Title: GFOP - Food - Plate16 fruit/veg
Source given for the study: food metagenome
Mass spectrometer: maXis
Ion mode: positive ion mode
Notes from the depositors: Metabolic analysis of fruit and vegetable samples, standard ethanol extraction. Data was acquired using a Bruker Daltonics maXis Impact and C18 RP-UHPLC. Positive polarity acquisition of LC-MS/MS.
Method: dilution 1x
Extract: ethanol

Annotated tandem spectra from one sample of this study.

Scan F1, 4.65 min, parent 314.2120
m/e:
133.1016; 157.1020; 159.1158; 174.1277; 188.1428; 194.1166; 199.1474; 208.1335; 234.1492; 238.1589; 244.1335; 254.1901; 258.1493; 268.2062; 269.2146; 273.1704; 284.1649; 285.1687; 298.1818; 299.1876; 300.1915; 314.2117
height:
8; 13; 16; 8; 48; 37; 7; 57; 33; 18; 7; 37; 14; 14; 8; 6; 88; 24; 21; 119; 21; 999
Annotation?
Composition C20H28NO2+; not identified further. Confidence 0.90.
Peak formulas, by exact mass: 133.1016 = C10H13+; 157.1020 = C12H13+; 159.1158 = C12H15+; 174.1277 = C12H16N+; 188.1428 = C13H18N+; 194.1166 = C11H16NO2+; 199.1474 = C15H19+; 208.1335 = C12H18NO2+; 234.1492 = C14H20NO2+; 238.1589 = C17H20N+; 244.1335 = C15H18NO2+; 254.1901 = C18H24N+; 258.1493 = C16H20NO2+; 268.2062 = C19H26N+; 284.1649 = C18H22NO2+; 299.1876 = C19H25NO2+•; 314.2117 = C20H28NO2+ (precursor)

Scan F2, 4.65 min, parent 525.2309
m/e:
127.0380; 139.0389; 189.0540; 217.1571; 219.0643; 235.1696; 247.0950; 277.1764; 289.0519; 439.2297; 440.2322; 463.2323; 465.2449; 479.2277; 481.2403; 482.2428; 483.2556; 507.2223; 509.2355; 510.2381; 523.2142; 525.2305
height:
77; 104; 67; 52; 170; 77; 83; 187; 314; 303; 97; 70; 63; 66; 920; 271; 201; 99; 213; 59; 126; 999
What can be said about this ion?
C24H38NaO11+; most likely C24H38O11 as [M+Na]+. No structure assigned. Confidence 0.92.
Peak formulas, by exact mass: 127.0380 = C6H7O3+; 139.0389 = C7H7O3+; 189.0540 = C11H9O3+; 219.0643 = C12H11O4+; 235.1696 = C15H23O2+; 277.1764 = C15H26NaO3+; 289.0519 = C9H14NaO9+; 439.2297 = C21H36NaO8+; 481.2403 = C23H38NaO9+; 525.2305 = C24H38NaO11+ (precursor)

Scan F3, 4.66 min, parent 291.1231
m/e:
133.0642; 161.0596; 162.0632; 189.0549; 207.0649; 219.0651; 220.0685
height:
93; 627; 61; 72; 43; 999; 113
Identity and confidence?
C16H19O5+; most likely C16H18O5 as [M+H]+. No structure assigned. Likely class: Coumarins and derivatives. Confidence 0.84.
Candidates, with the chance of each: 0.10 Isosibiricin, COc1cc(OC)c2ccc(=O)oc2c1CC(=O)C(C)C as [M+H]+; 0.04 Sibiricin, COc1cc(OC)c2ccc(=O)oc2c1CC1OC1(C)C as [M+H]+; 0.03 Isomexoticin, COc1cc(OC)c2ccc(=O)oc2c1CC(O)C(C)(C)O as [M+H-H2O]+; 0.83 none of these
Peak formulas, by exact mass: 133.0642 = C9H9O+; 161.0596 = C10H9O2+; 189.0549 = C11H9O3+; 207.0649 = C11H11O4+; 219.0651 = C12H11O4+

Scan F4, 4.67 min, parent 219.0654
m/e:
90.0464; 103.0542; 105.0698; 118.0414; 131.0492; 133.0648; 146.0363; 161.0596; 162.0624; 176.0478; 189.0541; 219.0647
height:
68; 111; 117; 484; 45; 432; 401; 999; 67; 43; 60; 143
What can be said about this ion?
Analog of Anhydrobrazilic Acid (COc1ccc2c(=O)c(CC(=O)O)coc2c1); mass difference -15.9949, -O. Formula C12H10O4, [M+H]+. Likely change: one oxygen fewer (a deoxy form). Treat the relationship as a lead only. May be an in-source fragment of F2.
Peak formulas, by exact mass: 103.0542 = C8H7+; 105.0698 = C8H9+; 118.0414 = C8H6O+•; 133.0648 = C9H9O+; 146.0363 = C9H6O2+•; 161.0596 = C10H9O2+; 189.0541 = C11H9O3+; 219.0647 = C12H11O4+ (precursor)

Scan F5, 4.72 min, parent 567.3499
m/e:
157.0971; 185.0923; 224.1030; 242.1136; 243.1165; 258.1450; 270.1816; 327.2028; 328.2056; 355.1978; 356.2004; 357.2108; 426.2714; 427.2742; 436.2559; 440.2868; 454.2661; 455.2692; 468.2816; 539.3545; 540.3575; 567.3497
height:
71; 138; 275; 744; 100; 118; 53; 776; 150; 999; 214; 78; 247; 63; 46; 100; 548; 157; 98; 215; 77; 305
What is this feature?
C27H47N6O7+; most likely C27H46N6O7 as [M+H]+. No structure assigned. Likely class: Carboxylic acids and derivatives. Confidence 1.00.
Candidates for C27H46N6O7 [M+H]+, with the chance of each: 0.09 Cyclo(glycylleucylvalylleucylprolylseryl), CC(C)CC1N=C(O)C(C(C)C)N=C(O)C(CC(C)C)N=C(O)CN=C(O)C(CO)N=C(O)C2CCCN2C1=O; 0.06 CCC(C)C1NC(=O)CNC(=O)C(CO)NC(=O)C2CCCN2C(=O)C(C(C)CC)NC(=O)C(C(C)C)NC1=O (in silico); 0.85 none of these
Peak formulas, by exact mass: 157.0971 = C7H13N2O2+; 185.0923 = C8H13N2O3+; 224.1030 = C10H14N3O3+; 242.1136 = C10H16N3O4+; 258.1450 = C11H20N3O4+; 270.1816 = C13H24N3O3+; 327.2028 = C15H27N4O4+; 355.1978 = C16H27N4O5+; 426.2714 = C20H36N5O5+; 436.2559 = C21H34N5O5+; 440.2868 = C21H38N5O5+; 454.2661 = C21H36N5O6+; 468.2816 = C22H38N5O6+; 539.3545 = C26H47N6O6+; 567.3497 = C27H47N6O7+ (precursor)

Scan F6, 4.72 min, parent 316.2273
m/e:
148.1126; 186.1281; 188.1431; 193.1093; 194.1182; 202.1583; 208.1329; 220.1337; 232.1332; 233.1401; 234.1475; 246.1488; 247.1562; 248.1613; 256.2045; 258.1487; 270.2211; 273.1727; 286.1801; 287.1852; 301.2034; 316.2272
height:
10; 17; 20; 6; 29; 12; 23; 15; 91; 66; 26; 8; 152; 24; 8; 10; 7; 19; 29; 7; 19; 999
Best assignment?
Composition C20H30NO2+; not identified further. Confidence 0.98.
Peak formulas, by exact mass: 148.1126 = C10H14N+; 186.1281 = C13H16N+; 188.1431 = C13H18N+; 194.1182 = C11H16NO2+; 202.1583 = C14H20N+; 208.1329 = C12H18NO2+; 220.1337 = C13H18NO2+; 232.1332 = C14H18NO2+; 233.1401 = C14H19NO2+•; 246.1488 = C15H20NO2+; 247.1562 = C15H21NO2+•; 258.1487 = C16H20NO2+; 270.2211 = C19H28N+; 273.1727 = C17H23NO2+•; 286.1801 = C18H24NO2+; 301.2034 = C19H27NO2+•; 316.2272 = C20H30NO2+ (precursor)

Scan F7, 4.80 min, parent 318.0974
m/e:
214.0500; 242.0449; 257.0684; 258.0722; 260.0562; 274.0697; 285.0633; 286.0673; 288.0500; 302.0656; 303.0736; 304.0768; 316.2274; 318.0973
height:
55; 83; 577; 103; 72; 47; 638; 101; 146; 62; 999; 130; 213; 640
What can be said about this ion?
C16H16NO6+; most likely C16H15NO6 as [M+H]+. No structure assigned. Likely class: Quinolines and derivatives. Confidence 0.99.
Peak formulas, by exact mass: 214.0500 = C12H8NO3+; 242.0449 = C13H8NO4+; 257.0684 = C14H11NO4+•; 260.0562 = C13H10NO5+; 285.0633 = C15H11NO5+•; 288.0500 = C14H10NO6+; 302.0656 = C15H12NO6+; 303.0736 = C15H13NO6+•; 318.0973 = C16H16NO6+ (precursor)

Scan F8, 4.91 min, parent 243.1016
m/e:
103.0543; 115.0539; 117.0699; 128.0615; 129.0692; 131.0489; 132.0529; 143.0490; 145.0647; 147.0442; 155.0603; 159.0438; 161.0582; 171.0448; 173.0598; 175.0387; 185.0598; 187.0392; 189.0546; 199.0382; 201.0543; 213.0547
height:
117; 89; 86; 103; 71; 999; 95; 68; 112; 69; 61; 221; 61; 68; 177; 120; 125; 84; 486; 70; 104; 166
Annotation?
Composition C15H15O3+; not identified further. Likely class: Coumarins and derivatives. Confidence 1.00.
Peak formulas, by exact mass: 103.0543 = C8H7+; 115.0539 = C9H7+; 117.0699 = C9H9+; 128.0615 = C10H8+•; 129.0692 = C10H9+; 131.0489 = C9H7O+; 143.0490 = C10H7O+; 145.0647 = C10H9O+; 147.0442 = C9H7O2+; 159.0438 = C10H7O2+; 171.0448 = C11H7O2+; 173.0598 = C11H9O2+; 175.0387 = C10H7O3+; 185.0598 = C12H9O2+; 187.0392 = C11H7O3+; 189.0546 = C11H9O3+; 199.0382 = C12H7O3+; 201.0543 = C12H9O3+; 213.0547 = C13H9O3+

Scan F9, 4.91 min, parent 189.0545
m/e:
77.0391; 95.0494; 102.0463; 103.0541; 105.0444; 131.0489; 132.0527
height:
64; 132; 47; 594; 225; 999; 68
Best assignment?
Composition C11H9O3+; not identified further. Confidence 0.99.
Peak formulas, by exact mass: 77.0391 = C6H5+; 103.0541 = C8H7+; 131.0489 = C9H7O+

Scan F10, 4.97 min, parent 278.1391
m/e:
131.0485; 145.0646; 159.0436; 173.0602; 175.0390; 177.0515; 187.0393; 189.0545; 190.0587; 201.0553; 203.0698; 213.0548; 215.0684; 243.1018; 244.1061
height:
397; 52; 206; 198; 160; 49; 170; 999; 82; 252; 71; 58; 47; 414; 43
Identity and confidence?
C15H20NO4+; most likely C15H16O4 as [M+NH4]+. No structure assigned. Confidence 0.94.
Candidates for C15H16O4 [M+NH4]+, with the chance of each: 0.14 Isomeranzin, COc1ccc2ccc(=O)oc2c1CC(=O)C(C)C; 0.07 Meranzin, COc1ccc2ccc(=O)oc2c1CC1OC1(C)C; 0.79 none of these
Peak formulas, by exact mass: 131.0485 = C9H7O+; 145.0646 = C10H9O+; 159.0436 = C10H7O2+; 173.0602 = C11H9O2+; 175.0390 = C10H7O3+; 189.0545 = C11H9O3+; 201.0553 = C12H9O3+; 203.0698 = C12H11O3+; 243.1018 = C15H15O3+

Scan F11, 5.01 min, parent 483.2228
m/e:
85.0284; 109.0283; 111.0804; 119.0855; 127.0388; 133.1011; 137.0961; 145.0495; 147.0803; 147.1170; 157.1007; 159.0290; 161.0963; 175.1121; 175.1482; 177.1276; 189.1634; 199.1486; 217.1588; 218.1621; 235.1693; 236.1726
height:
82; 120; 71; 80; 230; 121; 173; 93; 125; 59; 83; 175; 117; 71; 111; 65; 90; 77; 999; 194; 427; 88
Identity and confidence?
C24H35O10+; most likely C24H34O10 as [M+H]+. No structure assigned. Likely class: Prenol lipids. Confidence 0.96.
Peak formulas, by exact mass: 85.0284 = C4H5O2+; 109.0283 = C6H5O2+; 111.0804 = C7H11O+; 119.0855 = C9H11+; 127.0388 = C6H7O3+; 133.1011 = C10H13+; 137.0961 = C9H13O+; 145.0495 = C6H9O4+; 147.0803 = C10H11O+; 147.1170 = C11H15+; 157.1007 = C12H13+; 159.0290 = C6H7O5+; 161.0963 = C11H13O+; 175.1121 = C12H15O+; 175.1482 = C13H19+; 177.1276 = C12H17O+; 189.1634 = C14H21+; 199.1486 = C15H19+; 217.1588 = C15H21O+; 235.1693 = C15H23O2+

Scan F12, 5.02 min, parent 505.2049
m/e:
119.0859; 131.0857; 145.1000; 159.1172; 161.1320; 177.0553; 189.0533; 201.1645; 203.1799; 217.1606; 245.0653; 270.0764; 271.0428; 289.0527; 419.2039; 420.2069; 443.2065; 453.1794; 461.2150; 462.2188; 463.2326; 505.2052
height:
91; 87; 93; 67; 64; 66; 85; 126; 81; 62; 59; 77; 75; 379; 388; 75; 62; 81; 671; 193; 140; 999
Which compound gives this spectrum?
C24H34NaO10+; most likely C24H34O10 as [M+Na]+. No structure assigned. Likely class: Prenol lipids. Confidence 0.94.
Peak formulas, by exact mass: 119.0859 = C9H11+; 131.0857 = C10H11+; 159.1172 = C12H15+; 161.1320 = C12H17+; 177.0553 = C10H9O3+; 201.1645 = C15H21+; 203.1799 = C15H23+; 245.0653 = C10H13O7+; 271.0428 = C9H12NaO8+; 289.0527 = C9H14NaO9+; 419.2039 = C21H32NaO7+; 461.2150 = C23H34NaO8+; 505.2052 = C24H34NaO10+ (precursor)

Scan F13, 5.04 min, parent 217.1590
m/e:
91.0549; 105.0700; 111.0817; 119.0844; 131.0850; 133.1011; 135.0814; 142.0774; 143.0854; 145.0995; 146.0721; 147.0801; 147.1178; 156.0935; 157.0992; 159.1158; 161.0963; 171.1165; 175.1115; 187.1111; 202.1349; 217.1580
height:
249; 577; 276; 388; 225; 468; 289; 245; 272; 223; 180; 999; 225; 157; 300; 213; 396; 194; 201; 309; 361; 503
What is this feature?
Composition C15H21O+; not identified further. Confidence 1.00.
Peak formulas, by exact mass: 91.0549 = C7H7+; 105.0700 = C8H9+; 119.0844 = C9H11+; 131.0850 = C10H11+; 133.1011 = C10H13+; 142.0774 = C11H10+•; 143.0854 = C11H11+; 146.0721 = C10H10O+•; 147.0801 = C10H11O+; 156.0935 = C12H12+•; 159.1158 = C12H15+; 161.0963 = C11H13O+; 171.1165 = C13H15+; 175.1115 = C12H15O+; 187.1111 = C13H15O+; 202.1349 = C14H18O+•; 217.1580 = C15H21O+ (precursor)

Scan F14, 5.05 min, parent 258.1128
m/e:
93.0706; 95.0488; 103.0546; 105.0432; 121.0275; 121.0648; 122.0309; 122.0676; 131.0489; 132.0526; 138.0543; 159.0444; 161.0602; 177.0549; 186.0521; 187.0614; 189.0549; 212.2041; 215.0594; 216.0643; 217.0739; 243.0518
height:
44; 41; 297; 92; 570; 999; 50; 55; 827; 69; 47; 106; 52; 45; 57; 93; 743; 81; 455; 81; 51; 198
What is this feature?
Composition C15H16NO3+; not identified further. Confidence 0.99.
Peak formulas, by exact mass: 93.0706 = C7H9+; 95.0488 = C6H7O+; 103.0546 = C8H7+; 121.0275 = C7H5O2+; 121.0648 = C8H9O+; 131.0489 = C9H7O+; 138.0543 = C7H8NO2+; 159.0444 = C10H7O2+; 161.0602 = C10H9O2+; 177.0549 = C10H9O3+; 189.0549 = C11H9O3+

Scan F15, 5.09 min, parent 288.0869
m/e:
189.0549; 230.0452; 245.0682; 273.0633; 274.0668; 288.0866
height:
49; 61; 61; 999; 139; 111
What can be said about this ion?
C15H14NO5+; most likely C15H13NO5 as [M+H]+. No structure assigned. Confidence 1.00.
Peak formulas, by exact mass: 189.0549 = C11H9O3+; 230.0452 = C12H8NO4+; 273.0633 = C14H11NO5+•; 288.0866 = C15H14NO5+ (precursor)

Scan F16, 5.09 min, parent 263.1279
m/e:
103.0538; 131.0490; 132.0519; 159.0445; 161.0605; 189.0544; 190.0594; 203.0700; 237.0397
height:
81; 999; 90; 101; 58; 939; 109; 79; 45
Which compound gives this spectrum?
C15H19O4+; most likely C15H18O4 as [M+H]+. No structure assigned. Confidence 1.00.
Candidates for C15H18O4 [M+H]+, with the chance of each: 0.10 Osthol, COc1ccc2ccc(=O)oc2c1CCC(C)(C)O; 0.07 COc1ccc2ccc(=O)oc2c1CC(O)C(C)C (in silico); 0.83 none of these
Peak formulas, by exact mass: 103.0538 = C8H7+; 131.0490 = C9H7O+; 159.0445 = C10H7O2+; 161.0605 = C10H9O2+; 189.0544 = C11H9O3+; 203.0700 = C12H11O3+

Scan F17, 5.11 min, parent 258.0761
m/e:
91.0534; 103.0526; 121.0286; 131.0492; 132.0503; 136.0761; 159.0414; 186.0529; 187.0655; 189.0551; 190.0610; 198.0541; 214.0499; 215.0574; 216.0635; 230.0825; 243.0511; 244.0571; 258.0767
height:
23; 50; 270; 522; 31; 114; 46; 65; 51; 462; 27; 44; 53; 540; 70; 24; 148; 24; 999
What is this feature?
Composition C14H12NO4+; not identified further. Confidence 0.98.
Peak formulas, by exact mass: 91.0534 = C7H7+; 121.0286 = C7H5O2+; 131.0492 = C9H7O+; 189.0551 = C11H9O3+; 198.0541 = C12H8NO2+; 214.0499 = C12H8NO3+; 215.0574 = C12H9NO3+•; 258.0767 = C14H12NO4+ (precursor)

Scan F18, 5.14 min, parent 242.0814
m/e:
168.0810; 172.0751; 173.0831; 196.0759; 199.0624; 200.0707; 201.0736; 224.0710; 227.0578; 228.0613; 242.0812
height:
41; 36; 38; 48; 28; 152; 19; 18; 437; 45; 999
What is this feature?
C14H12NO3+; most likely C14H11NO3 as [M+H]+. No structure assigned. Likely class: Quinolines and derivatives. Confidence 1.00.
Candidates for C14H11NO3 [M+H]+, with the chance of each: 0.49 1,3-dihydroxy-N-methylacridone, Cn1c2ccccc2c(=O)c2c(O)cc(O)cc21; 0.06 3,8-dihydroxy-5-methylphenanthridin-6-one, Cn1c(=O)c2cc(O)ccc2c2ccc(O)cc21; 0.05 1,3-dihydroxy-8-methyl-10H-acridin-9-one, Cc1cccc2[nH]c3cc(O)cc(O)c3c(=O)c12; 0.40 none of these
Peak formulas, by exact mass: 168.0810 = C12H10N+; 172.0751 = C11H10NO+; 196.0759 = C13H10NO+; 200.0707 = C12H10NO2+; 224.0710 = C14H10NO2+; 227.0578 = C13H9NO3+•; 242.0812 = C14H12NO3+ (precursor)

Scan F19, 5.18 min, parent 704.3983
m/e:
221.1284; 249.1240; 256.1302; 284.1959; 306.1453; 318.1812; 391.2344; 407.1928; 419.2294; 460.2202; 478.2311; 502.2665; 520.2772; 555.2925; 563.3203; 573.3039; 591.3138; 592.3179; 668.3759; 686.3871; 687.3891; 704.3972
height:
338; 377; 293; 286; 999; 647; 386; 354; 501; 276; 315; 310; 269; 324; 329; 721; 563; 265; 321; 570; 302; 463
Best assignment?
C34H54N7O9+; most likely C34H53N7O9 as [M+H]+. No structure assigned. Likely class: Carboxylic acids and derivatives. Confidence 0.99.
Peak formulas, by exact mass: 221.1284 = C12H17N2O2+; 249.1240 = C13H17N2O3+; 256.1302 = C12H14N7+; 284.1959 = C14H26N3O3+; 318.1812 = C17H24N3O3+; 391.2344 = C20H31N4O4+; 407.1928 = C19H27N4O6+; 419.2294 = C21H31N4O5+; 502.2665 = C25H36N5O6+; 520.2772 = C25H38N5O7+; 555.2925 = C28H39N6O6+; 591.3138 = C28H43N6O8+; 668.3759 = C34H50N7O7+; 686.3871 = C34H52N7O8+; 704.3972 = C34H54N7O9+ (precursor)

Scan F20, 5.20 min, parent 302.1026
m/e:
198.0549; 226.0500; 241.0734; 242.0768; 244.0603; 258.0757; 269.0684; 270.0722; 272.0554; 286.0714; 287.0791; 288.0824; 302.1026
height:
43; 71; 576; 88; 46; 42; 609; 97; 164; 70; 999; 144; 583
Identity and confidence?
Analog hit: 2-hydroxy-1,3-dimethoxy-10-methylacridin-9-one | COc1cc2c(c(OC)c1O)c(=O)c1ccccc1n2C | [M+H]+ | delta +15.9949 | +O. Likely C16H15NO5, observed as [M+H]+. Likely change: an extra oxygen (hydroxylated or oxidized form). Treat the relationship as a lead only.
Peak formulas, by exact mass: 198.0549 = C12H8NO2+; 226.0500 = C13H8NO3+; 241.0734 = C14H11NO3+•; 244.0603 = C13H10NO4+; 258.0757 = C14H12NO4+; 269.0684 = C15H11NO4+•; 272.0554 = C14H10NO5+; 286.0714 = C15H12NO5+; 287.0791 = C15H13NO5+•; 302.1026 = C16H16NO5+ (precursor)
